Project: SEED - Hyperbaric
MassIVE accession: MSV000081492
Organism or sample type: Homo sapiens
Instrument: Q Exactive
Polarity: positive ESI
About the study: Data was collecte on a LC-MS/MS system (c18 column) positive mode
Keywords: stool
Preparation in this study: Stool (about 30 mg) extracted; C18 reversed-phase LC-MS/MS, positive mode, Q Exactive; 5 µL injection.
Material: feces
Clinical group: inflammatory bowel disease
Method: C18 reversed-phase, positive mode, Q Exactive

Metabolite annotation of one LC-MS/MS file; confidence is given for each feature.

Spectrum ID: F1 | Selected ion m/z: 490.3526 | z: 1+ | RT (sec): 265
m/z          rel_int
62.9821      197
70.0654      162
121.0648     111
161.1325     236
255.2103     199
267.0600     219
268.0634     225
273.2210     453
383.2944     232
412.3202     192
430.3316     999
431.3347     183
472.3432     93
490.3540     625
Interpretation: The ion is C29H48NO5+. Likely class: Steroids and steroid derivatives. (p = 1.00).
Assigned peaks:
m/z 70.0654 C4H8N+
m/z 121.0648 C8H9O+
m/z 161.1325 C12H17+
m/z 255.2103 C19H27+
m/z 273.2210 C19H29O+
m/z 383.2944 C26H39O2+ (loss of C3H9NO3)
m/z 412.3202 C27H42NO2+ (loss of C2H6O3)
m/z 430.3316 C27H44NO3+ (loss of C2H4O2)
m/z 472.3432 C29H46NO4+ (loss of H2O)
m/z 490.3540 C29H48NO5+ precursor

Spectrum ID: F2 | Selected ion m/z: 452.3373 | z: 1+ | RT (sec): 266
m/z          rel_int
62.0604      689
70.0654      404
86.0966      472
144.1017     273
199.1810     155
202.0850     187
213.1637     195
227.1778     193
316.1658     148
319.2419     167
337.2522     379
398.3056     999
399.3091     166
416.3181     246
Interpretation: Ion C26H46NO5+, likely [M+H]+ of C26H45NO5; structure open. Likely class: Steroids and steroid derivatives. (p = 0.95).
Assigned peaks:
m/z 62.0604 C2H8NO+
m/z 70.0654 C4H8N+
m/z 86.0966 C5H12N+
m/z 144.1017 C7H14NO2+
m/z 213.1637 C16H21+
m/z 319.2419 C24H31+ (loss of C2H15NO5)
m/z 337.2522 C24H33O+ (loss of C2H13NO4)
m/z 398.3056 C26H40NO2+ (loss of 3 H2O)
m/z 416.3181 C26H42NO3+ (loss of 2 H2O)

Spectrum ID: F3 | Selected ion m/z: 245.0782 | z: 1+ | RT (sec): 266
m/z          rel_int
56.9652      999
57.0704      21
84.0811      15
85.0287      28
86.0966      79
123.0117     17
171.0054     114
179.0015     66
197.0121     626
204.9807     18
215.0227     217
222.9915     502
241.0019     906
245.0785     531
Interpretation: Unknown.
